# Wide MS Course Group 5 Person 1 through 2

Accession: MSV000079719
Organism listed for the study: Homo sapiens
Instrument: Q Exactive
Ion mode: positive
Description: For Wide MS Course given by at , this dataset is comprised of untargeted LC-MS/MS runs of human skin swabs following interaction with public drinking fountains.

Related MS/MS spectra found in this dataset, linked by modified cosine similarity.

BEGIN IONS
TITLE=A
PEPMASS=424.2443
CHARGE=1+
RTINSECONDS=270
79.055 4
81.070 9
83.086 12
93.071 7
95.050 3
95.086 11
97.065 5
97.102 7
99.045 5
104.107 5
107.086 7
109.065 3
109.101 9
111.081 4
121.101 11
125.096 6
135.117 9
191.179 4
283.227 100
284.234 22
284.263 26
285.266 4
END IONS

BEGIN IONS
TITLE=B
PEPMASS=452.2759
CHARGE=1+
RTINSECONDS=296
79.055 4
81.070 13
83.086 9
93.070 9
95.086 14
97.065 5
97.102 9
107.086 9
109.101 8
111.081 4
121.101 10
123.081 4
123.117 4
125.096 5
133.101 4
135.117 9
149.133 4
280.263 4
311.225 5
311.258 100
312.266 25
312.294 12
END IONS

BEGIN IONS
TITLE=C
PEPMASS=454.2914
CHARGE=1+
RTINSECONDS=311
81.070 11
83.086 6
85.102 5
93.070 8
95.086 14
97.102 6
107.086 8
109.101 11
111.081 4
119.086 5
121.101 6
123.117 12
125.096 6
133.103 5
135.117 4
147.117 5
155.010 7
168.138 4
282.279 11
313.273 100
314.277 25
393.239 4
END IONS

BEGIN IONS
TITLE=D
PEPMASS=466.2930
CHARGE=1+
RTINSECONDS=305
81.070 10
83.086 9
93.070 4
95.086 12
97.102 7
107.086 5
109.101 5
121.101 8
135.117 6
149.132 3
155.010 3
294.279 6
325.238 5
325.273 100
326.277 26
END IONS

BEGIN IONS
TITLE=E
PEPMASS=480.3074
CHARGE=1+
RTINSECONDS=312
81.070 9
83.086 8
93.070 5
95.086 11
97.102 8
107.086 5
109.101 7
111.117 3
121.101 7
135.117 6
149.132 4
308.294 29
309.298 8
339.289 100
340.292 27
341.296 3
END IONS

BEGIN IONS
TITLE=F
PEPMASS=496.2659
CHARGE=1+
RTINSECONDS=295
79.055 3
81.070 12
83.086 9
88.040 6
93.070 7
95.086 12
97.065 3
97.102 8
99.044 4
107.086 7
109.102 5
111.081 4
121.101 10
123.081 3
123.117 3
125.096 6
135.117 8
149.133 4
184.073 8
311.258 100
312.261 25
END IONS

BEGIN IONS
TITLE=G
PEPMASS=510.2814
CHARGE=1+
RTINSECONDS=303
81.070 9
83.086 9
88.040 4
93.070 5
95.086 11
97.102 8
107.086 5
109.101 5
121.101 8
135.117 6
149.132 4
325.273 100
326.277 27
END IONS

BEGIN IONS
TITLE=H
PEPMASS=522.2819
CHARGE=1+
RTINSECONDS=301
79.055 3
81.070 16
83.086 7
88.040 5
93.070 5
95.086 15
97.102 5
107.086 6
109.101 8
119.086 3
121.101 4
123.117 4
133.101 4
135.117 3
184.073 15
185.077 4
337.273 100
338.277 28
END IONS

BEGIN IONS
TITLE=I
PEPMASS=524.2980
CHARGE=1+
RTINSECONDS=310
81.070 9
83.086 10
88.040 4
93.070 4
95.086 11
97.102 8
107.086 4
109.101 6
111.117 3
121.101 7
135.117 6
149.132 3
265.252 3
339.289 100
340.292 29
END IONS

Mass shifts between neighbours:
G to I: +14.017, +CH2
H to I: +2.016, +H2
E to I: +43.991, +CO2
F to I: +28.032, +C2H4
D to G: +43.988, +CO2
C to E: +26.016, +C2H2
B to E: +28.032, +C2H4
A to E: +56.063, +C4H8

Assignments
I: C24H46NO9P, [M+H]+: LPS 18:1 or an isomer (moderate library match). Double-bond position and branching are not determined. Class: lysophosphatidylserine.
G: Composition C23H45NO9P+; not identified further.
H: Propagated from I (-H2): C24H44NO9P as [M+H]+. Reads as two fewer hydrogens (one more ring or double bond).
E: Lipid: LPE 18:1 (C23H46NO7P, [M+H]+). Double-bond position and branching are not determined.
F: Composition C22H43NO9P+; not identified further. Likely class: Glycerophospholipids.
D: [M+H]+ of LPE 17:1, C22H44NO7P (rule-based lipid annotation). Double-bond position and branching are not determined.
C: LPE 16:0, C21H44NO7P, [M+H]+; lysophosphatidylethanolamine by its class-specific fragments. The spectrum gives chain length, not branching or attachment site.
B: Fragments are those of a lysophosphatidylethanolamine. Mass fits LPE 16:1, C21H42NO7P, as [M+H]+.
A: LPE 14:1, C19H38NO7P, [M+H]+; lysophosphatidylethanolamine by its class-specific fragments.
